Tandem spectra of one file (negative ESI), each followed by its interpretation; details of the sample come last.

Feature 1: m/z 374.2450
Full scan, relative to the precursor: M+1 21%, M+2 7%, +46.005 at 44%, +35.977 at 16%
59.0133/6 [C2H3O2-] 66.0222/2 [C3H2N2-•] 92.9274/2 149.0601/2 [C9H9O2-] 150.0629/2 232.1082/5 [C12H14N3O2- loss of C9H18O] 243.1647/2 289.1785/3 [C16H23N3O2-•] 290.1868/4 [C16H24N3O2- loss of C5H8O] 374.2441/100 [C21H32N3O3- (precursor)]
Interpretation: Best ion formula, uncertain: C21H32N3O3-. Confidence 0.71. RT = 1.4 min Collision energy 35.

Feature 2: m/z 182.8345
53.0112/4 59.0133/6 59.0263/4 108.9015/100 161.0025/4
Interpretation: No confident match or formula. RT = 1.7 min Collision energy 35.

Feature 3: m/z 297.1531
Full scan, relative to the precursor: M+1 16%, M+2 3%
59.0135/53 [C2H3O2-] 149.0090/5 170.0039/2 183.0116/46 [C8H7O3S- loss of C8H18] 184.0196/9 [C8H8O3S-•] 197.0273/3 [C9H9O3S- loss of C7H16] 252.2405/3 253.2166/2 255.2335/2 297.1524/100 [C16H25O3S- (precursor)]
Interpretation: C16H25O3S-; most likely C16H26O3S as [M-H]-. No structure assigned. Likely class: Benzene and substituted derivatives. Confidence 0.96. RT = 1.0 min Collision energy 35.
Candidates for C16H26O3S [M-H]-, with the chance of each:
  4-decan-2-ylbenzenesulfonic acid, CCCCCCCCC(C)c1ccc(S(=O)(=O)O)cc1 (9%)
  4-decan-3-ylbenzenesulfonic acid, CCCCCCCC(CC)c1ccc(S(=O)(=O)O)cc1 (6%)
  none of these (85%)

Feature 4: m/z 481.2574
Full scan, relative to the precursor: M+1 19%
78.9586/3 152.9954/20 [C3H6O5P-] 171.0057/2 227.0317/3 253.2168/100 [C16H29O2-] 254.2201/7 481.2560/45 [C22H42O9P- (precursor)]
Interpretation: lysophosphatidylglycerol; LPG 16:1; C22H43O9P; [M-H]-. RT = 1.3 min Collision energy 35.

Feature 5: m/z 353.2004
59.0135/13 [C2H3O2-] 96.9597/3 253.2171/4 255.2326/100 [C16H31O2- loss of H2O4S] 256.2357/6 307.2998/3 308.3034/24 309.3065/11 353.1985/8 [C16H33O6S- (precursor)]
Interpretation: C16H33O6S-; most likely C14H30O4S as [M+CH3COO]-. No structure assigned. This ion alone may not settle the call. Confidence 0.93. RT = 1.0 min Collision energy 35.

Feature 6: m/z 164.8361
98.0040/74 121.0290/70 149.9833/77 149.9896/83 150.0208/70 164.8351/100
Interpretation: Not annotated. RT = 0.8 min Collision energy 35.

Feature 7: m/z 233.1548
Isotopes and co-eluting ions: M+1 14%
59.0134/46 [C2H3O2- loss of C13H18] 150.0018/13 150.0087/14 161.0598/14 [C10H9O2- loss of C5H12] 161.0751/12 233.1542/100 [C15H21O2- (precursor)]
Interpretation: Composition C15H21O2-; not identified further. Confidence 0.99. RT = 0.9 min Collision energy 35.

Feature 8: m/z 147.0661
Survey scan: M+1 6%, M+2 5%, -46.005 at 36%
59.0134/26 [C2H3O2- loss of C4H8O2] 71.0499/100 [C4H7O- loss of C2H4O3] 111.0195/11 112.1364/6 145.1029/6 147.0658/38 [C6H11O4- (precursor)]
Interpretation: Composition C6H11O4-; not identified further. Confidence 0.98. RT = 2.0 min Collision energy 35.

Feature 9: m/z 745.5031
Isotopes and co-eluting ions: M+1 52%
78.9586/4 152.9957/8 [C3H6O5P-] 253.2169/100 [C16H29O2-] 254.2204/2 281.2482/42 [C18H33O2-] 417.2411/3 745.5016/38 [C40H74O10P- (precursor)]
Interpretation: phosphatidylglycerol (or its isomer BMP); PG 16:1_18:1; C40H75O10P; [M-H]-. Double-bond positions are not determined. RT = 1.1 min Collision energy 35.

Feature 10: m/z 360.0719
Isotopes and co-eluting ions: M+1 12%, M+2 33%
108.0199/3 133.0151/18 134.0354/4 [C6H4N3O-] 150.0416/100 [C5H4N5O-] 164.0572/13 [C6H6N5O- loss of C6H9ClO5] 192.0522/22 [C7H6N5O2- loss of C5H9ClO4] 204.0514/5 282.0840/14 [C10H12N5O5- loss of C2H3ClO] 324.0944/51 [C12H14N5O6- loss of HCl] 325.0970/2
Interpretation: C12H15ClN5O6-; most likely C12H15N5O6 as [M+Cl]-. No structure assigned. Likely class: Purine nucleosides. Confidence 0.98. RT = 2.4 min Collision energy 35.
Candidates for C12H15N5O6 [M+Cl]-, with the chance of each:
  CC(=O)OCC1OC(n2cnc3c(=O)[nH]c(N)nc32)C(O)C1O (18%)
  CC(=O)Nc1nc2c(ncn2C2OC(CO)C(O)C2O)c(=O)[nH]1 (6%)
  none of these (76%)

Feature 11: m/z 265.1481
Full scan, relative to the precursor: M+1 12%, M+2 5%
68.9954/3 79.9570/2 96.9597/100 [HO4S- loss of C12H24] 112.9851/6 265.1475/73 [C12H25O4S- (precursor)]
Interpretation: Dodecyl sulfate, CCCCCCCCCCCCOS(=O)(=O)O or a close isomer (C12H26O4S, [M-H]-). Likely class: Organic sulfuric acids and derivatives. Confidence 0.91. RT = 1.0 min Collision energy 35.
Candidates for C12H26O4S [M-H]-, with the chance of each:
  Dodecyl sulfate, CCCCCCCCCCCCOS(=O)(=O)O (91%)
  none of these (9%)

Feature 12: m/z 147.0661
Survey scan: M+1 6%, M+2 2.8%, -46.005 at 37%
59.0135/26 [C2H3O2- loss of C4H8O2] 61.9881/28 66.0533/5 71.0499/100 [C4H7O- loss of C2H4O3] 80.0087/4 87.9023/4 107.0513/5 147.0660/39 [C6H11O4- (precursor)]
Interpretation: Composition C6H11O4-; not identified further. Confidence 0.99. RT = 1.7 min Collision energy 35.

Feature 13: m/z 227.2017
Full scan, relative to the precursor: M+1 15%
56.0455/3 59.0135/19 [C2H3O2- loss of C12H24] 67.0288/4 96.1255/3 134.8326/4 197.8573/4 227.2012/100 [C14H27O2- (precursor)]
Interpretation: Composition C14H27O2-; not identified further. Confidence 0.99. RT = 1.5 min Collision energy 35.
Candidates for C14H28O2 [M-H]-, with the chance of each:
  Dodecyl acetate, CCCCCCCCCCCCOC(C)=O (13%)
  none of these (87%)

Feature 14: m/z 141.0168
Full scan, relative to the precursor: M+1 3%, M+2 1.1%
59.0135/100 [C2H3O2- loss of C2HF3]
Interpretation: Formula only (level 4): C4H5F3O2, [M-H]-. RT = 1.7 min Collision energy 35.

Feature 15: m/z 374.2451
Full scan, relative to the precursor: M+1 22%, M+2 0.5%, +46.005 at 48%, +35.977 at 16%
59.0133/2 [C2H3O2-] 108.9014/1 153.1518/1 220.9777/1 232.1084/5 [C12H14N3O2- loss of C9H18O] 289.1787/2 [C16H23N3O2-•] 290.1859/2 [C16H24N3O2- loss of C5H8O] 291.1870/1 316.1659/1 [C17H22N3O3- loss of C4H10] 374.2441/100 [C21H32N3O3- (precursor)]
Interpretation: Best ion formula, uncertain: C21H32N3O3-. Confidence 0.71. RT = 1.3 min Collision energy 35.

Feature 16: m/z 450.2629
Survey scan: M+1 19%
78.9584/4 106.0141/2 140.0114/3 195.2146/2 196.0374/7 [C5H11NO5P-] 224.8567/2 253.2169/100 [C16H29O2- loss of C5H12NO5P] 254.2204/7 276.9528/2 450.2615/18 [C21H41NO7P- (precursor)]
Interpretation: Lipid: LPE 16:1 (C21H42NO7P, [M-H]-). RT = 2.2 min Collision energy 35.

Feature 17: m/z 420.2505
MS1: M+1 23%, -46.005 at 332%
374.2442/100 [C21H32N3O3- loss of CH2O2] 375.2475/9
Interpretation: Composition C22H34N3O5-; not identified further. Likely class: Benzene and substituted derivatives. Confidence 0.96. RT = 1.2 min Collision energy 35.

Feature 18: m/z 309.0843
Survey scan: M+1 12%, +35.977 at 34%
57.9057/9 92.0250/13 [C4H2N3-] 133.1396/12 135.0308/76 [C5H3N4O- loss of C7H10O5] 149.0465/64 [C6H5N4O- loss of C6H8O5] 177.0411/100 [C7H5N4O2- loss of C5H8O4] 185.1561/11 267.0731/13 [C10H11N4O5- loss of C2H2O]
Interpretation: C12H13N4O6-; most likely C12H14N4O6 as [M-H]-. No structure assigned. Confidence 0.98. RT = 2.1 min Collision energy 35.
Candidates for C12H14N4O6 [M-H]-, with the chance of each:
  CC(=O)OCC1OC(n2cnc3c(=O)[nH]cnc32)C(O)C1O (22%)
  none of these (78%)

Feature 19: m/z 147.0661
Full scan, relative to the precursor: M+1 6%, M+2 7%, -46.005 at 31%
51.9789/6 59.0135/37 [C2H3O2- loss of C4H8O2] 61.9122/7 71.0499/100 [C4H7O- loss of C2H4O3] 106.9996/7 108.0184/8 147.0658/23 [C6H11O4- (precursor)]
Interpretation: Composition C6H11O4-; not identified further. Confidence 0.99. RT = 2.2 min Collision energy 35.

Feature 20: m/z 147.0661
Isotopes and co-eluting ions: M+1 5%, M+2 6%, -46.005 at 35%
59.0135/39 [C2H3O2- loss of C4H8O2] 71.0498/100 [C4H7O- loss of C2H4O3] 95.9977/7 108.8462/7 147.0656/35 [C6H11O4- (precursor)]
Interpretation: Composition C6H11O4-; not identified further. Confidence 1.00. RT = 2.1 min Collision energy 35.

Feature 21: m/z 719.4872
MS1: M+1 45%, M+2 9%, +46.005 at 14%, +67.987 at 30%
78.9587/4 152.9953/10 [C3H6O5P-] 171.0058/3 253.2168/100 [C16H29O2-] 254.2203/7 255.2325/39 [C16H31O2-] 391.2249/2 483.2719/2 719.4852/38 [C38H72O10P- (precursor)]
Interpretation: Head-group and chain ions give phosphatidylglycerol (or its isomer BMP): PG 16:0_16:1, C38H73O10P, [M-H]-. RT = 1.1 min Collision energy 35.

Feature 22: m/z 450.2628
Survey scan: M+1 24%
59.0133/3 78.9584/6 [O3P-] 106.0586/4 108.9013/8 196.0369/5 [C5H11NO5P-] 253.2168/100 [C16H29O2- loss of C5H12NO5P] 254.2205/6 290.0111/3 379.2695/3 450.2607/20 [C21H41NO7P- (precursor)]
Interpretation: lysophosphatidylethanolamine; LPE 16:1; C21H42NO7P; [M-H]-. RT = 1.5 min Collision energy 35.

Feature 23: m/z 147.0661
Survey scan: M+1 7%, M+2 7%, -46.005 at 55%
59.0134/15 [C2H3O2- loss of C4H8O2] 60.0107/7 62.0181/7 71.0498/100 [C4H7O- loss of C2H4O3] 111.0194/20 147.0658/38 [C6H11O4- (precursor)]
Interpretation: Composition C6H11O4-; not identified further. Confidence 0.98. RT = 1.8 min Collision energy 35.

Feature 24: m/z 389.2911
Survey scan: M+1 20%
59.0135/100 [C2H3O2-] 61.9880/5 142.8315/5 149.9777/5 149.9980/9 150.0047/9 150.0111/6 319.1816/5
Interpretation: Composition C21H41O6-; not identified further. Confidence 0.96. RT = 1.3 min Collision energy 35.

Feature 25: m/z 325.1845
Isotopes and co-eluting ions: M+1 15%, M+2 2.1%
59.0135/12 [C2H3O2-] 183.0117/22 [C8H7O3S- loss of C10H22] 184.0200/3 227.2012/100 [C14H27O2- loss of C4H2OS] 228.2043/4 280.2722/9 281.2483/2 281.2756/4 282.2514/2 325.1837/51 [C18H29O3S- (precursor)]
Interpretation: C18H29O3S-; most likely C18H30O3S as [M-H]-. No structure assigned. Likely class: Benzene and substituted derivatives. Confidence 0.98. RT = 1.1 min Collision energy 35.
Candidates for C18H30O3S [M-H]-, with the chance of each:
  4-dodecan-3-ylbenzenesulfonic acid, CCCCCCCCCC(CC)c1ccc(S(=O)(=O)O)cc1 (11%)
  4-dodecan-2-ylbenzenesulfonic acid, CCCCCCCCCCC(C)c1ccc(S(=O)(=O)O)cc1 (5%)
  4-dodecan-6-ylbenzenesulfonic acid, CCCCCCC(CCCCC)c1ccc(S(=O)(=O)O)cc1 (4%)
  Dodecylbenzenesulfonic acid, CCCCCCCCCCCCc1ccc(S(=O)(=O)O)cc1 (4%)
  none of these (76%)

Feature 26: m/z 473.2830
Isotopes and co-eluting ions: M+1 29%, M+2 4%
205.1594/7 [C14H21O-] 267.1146/1 [C14H20O3P-] 457.2507/4 [C27H38O4P- loss of CH4] 458.2576/1 [C27H39O4P-•] 473.2817/100 [C28H42O4P- (precursor)]
Interpretation: C28H42O4P-; most likely C28H43O4P as [M-H]-. No structure assigned. Confidence 0.98. RT = 1.0 min Collision energy 35.
Candidates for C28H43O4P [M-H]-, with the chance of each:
  bis(2,4-ditert-butylphenyl) hydrogen phosphate, CC(C)(C)c1ccc(OP(=O)(O)Oc2ccc(C(C)(C)C)cc2C(C)(C)C)c(C(C)(C)C)c1 (44%)
  bis(3,5-ditert-butyl-4-hydroxyphenyl)phosphinic acid, CC(C)(C)c1cc(P(=O)(O)c2cc(C(C)(C)C)c(O)c(C(C)(C)C)c2)cc(C(C)(C)C)c1O (11%)
  bis(3,5-ditert-butylphenyl) hydrogen phosphate, CC(C)(C)c1cc(OP(=O)(O)Oc2cc(C(C)(C)C)cc(C(C)(C)C)c2)cc(C(C)(C)C)c1 (4%)
  none of these (41%)

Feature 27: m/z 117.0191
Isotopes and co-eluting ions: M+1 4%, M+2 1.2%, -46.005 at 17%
59.0135/13 [C2H3O2- loss of C2H2O2] 73.0291/100 [C3H5O2- loss of CO2] 73.9706/2 75.0082/4 [C2H3O3- loss of C2H2O] 86.9728/2 99.0082/5 [C4H3O3- loss of H2O] 99.9251/10 117.0187/9 [C4H5O4- (precursor)]
Interpretation: Composition C4H5O4-; not identified further. Confidence 1.00. RT = 2.4 min Collision energy 35.

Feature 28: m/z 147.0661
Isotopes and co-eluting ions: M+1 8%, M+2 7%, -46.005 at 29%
59.0135/30 [C2H3O2- loss of C4H8O2] 63.0615/5 71.0499/100 [C4H7O- loss of C2H4O3] 111.8729/6 115.9772/5 119.9210/6 147.0658/37 [C6H11O4- (precursor)]
Interpretation: Composition C6H11O4-; not identified further. Confidence 0.99. RT = 2.0 min Collision energy 35.

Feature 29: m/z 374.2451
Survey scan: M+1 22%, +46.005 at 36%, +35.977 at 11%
59.0134/1 [C2H3O2-] 101.0603/1 [C5H9O2-] 232.1087/6 [C12H14N3O2- loss of C9H18O] 289.1790/2 290.1869/3 [C16H24N3O2- loss of C5H8O] 316.1656/1 [C17H22N3O3- loss of C4H10] 358.2131/1 [C20H28N3O3- loss of CH4] 374.2442/100 [C21H32N3O3- (precursor)]
Interpretation: Composition C21H32N3O3-; not identified further. Likely class: Benzene and substituted derivatives. Confidence 0.90. RT = 1.2 min Collision energy 35.

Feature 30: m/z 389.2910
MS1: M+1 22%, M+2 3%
59.0135/100 [C2H3O2-] 61.9880/6 135.9202/2
Interpretation: Composition C21H41O6-; not identified further. Confidence 0.94. RT = 1.2 min Collision energy 35.

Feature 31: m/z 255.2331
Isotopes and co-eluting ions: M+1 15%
59.0135/28 [C2H3O2- loss of C14H28] 70.0854/1 88.0846/1 219.8448/11 255.2325/100 [C16H31O2- (precursor)]
Interpretation: Composition C16H31O2-; not identified further. Confidence 0.98. RT = 1.5 min Collision energy 35.

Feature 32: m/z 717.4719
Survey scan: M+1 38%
78.9587/3 152.9954/7 [C3H6O5P-] 171.0059/2 253.2169/100 [C16H29O2-] 254.2202/3 717.4700/28 [C38H70O10P- (precursor)]
Interpretation: phosphatidylglycerol (or its isomer BMP); PG 16:1_16:1; C38H71O10P; [M-H]-. RT = 1.1 min Collision energy 35.

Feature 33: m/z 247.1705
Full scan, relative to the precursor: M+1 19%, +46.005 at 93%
61.9879/19 175.0756/24 [C11H11O2- loss of C5H12] 176.0837/24 [C11H12O2-•] 192.1436/10 219.1749/11 [C15H23O- loss of CO] 242.0975/12 247.1700/100 [C16H23O2- (precursor)]
Interpretation: Composition C16H23O2-; not identified further. Confidence 0.99. RT = 0.8 min Collision energy 35.

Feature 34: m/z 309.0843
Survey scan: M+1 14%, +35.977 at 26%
59.0133/18 [C2H3O2-] 76.8957/9 104.0776/9 135.0308/100 [C5H3N4O- loss of C7H10O5] 149.0464/61 [C6H5N4O- loss of C6H8O5] 177.0413/87 [C7H5N4O2- loss of C5H8O4] 191.7699/8 267.0721/8 [C10H11N4O5- loss of C2H2O] 309.0837/9 [C12H13N4O6- (precursor)]
Interpretation: C12H13N4O6-; most likely C12H14N4O6 as [M-H]-. No structure assigned. Confidence 0.98. RT = 2.0 min Collision energy 35.
Candidates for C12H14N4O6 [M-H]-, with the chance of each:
  CC(=O)OCC1OC(n2cnc3c(=O)[nH]cnc32)C(O)C1O (22%)
  none of these (78%)

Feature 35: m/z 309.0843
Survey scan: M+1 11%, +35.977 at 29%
59.0134/11 [C2H3O2-] 133.9803/7 134.0225/10 135.0307/100 [C5H3N4O- loss of C7H10O5] 149.0463/48 [C6H5N4O- loss of C6H8O5] 177.0412/75 [C7H5N4O2- loss of C5H8O4] 231.0529/6 254.2300/7 267.0744/7 309.0834/10 [C12H13N4O6- (precursor)]
Interpretation: C12H13N4O6-; most likely C12H14N4O6 as [M-H]-. No structure assigned. Confidence 0.99. RT = 1.9 min Collision energy 35.
Candidates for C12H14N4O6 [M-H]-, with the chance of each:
  CC(=O)OCC1OC(n2cnc3c(=O)[nH]cnc32)C(O)C1O (22%)
  none of these (78%)

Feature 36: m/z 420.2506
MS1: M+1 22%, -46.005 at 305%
61.9877/3 374.2442/100 [C21H32N3O3- loss of CH2O2] 375.2477/11
Interpretation: Best ion formula, uncertain: C22H34N3O5-. This ion alone may not settle the call. Confidence 0.78. RT = 1.3 min Collision energy 35.

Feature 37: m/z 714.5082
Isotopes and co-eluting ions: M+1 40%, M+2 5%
78.9585/4 92.9275/3 110.8985/2 140.0112/3 196.0376/3 253.2168/100 [C16H29O2-] 281.2481/43 [C18H33O2-] 348.0858/2 478.2939/5 714.5067/16 [C39H73NO8P- (precursor)]
Interpretation: Fragments are those of a phosphatidylethanolamine. Mass fits PE 16:1_18:1, C39H74NO8P, as [M-H]-. Chain lengths come from the fragments; sn-positions and double-bond positions are open. RT = 1.4 min Collision energy 35.

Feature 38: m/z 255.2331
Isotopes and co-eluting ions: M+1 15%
59.0135/37 [C2H3O2- loss of C14H28] 72.0663/2 73.0177/2 159.0224/2 219.8452/11 255.2325/100 [C16H31O2- (precursor)]
Interpretation: Composition C16H31O2-; not identified further. Confidence 0.98. RT = 0.8 min Collision energy 35.
Candidates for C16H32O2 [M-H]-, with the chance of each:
  tetradecan-2-yl acetate, CCCCCCCCCCCCC(C)OC(C)=O (5%)
  Tetradecyl acetate, CCCCCCCCCCCCCCOC(C)=O (4%)
  tetradecan-6-yl acetate, CCCCCCCCC(CCCCC)OC(C)=O (3%)
  none of these (88%)

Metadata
Organism or sample type: Vibrio cholerae
Instrument: Thermo Fusion Orbitrap
This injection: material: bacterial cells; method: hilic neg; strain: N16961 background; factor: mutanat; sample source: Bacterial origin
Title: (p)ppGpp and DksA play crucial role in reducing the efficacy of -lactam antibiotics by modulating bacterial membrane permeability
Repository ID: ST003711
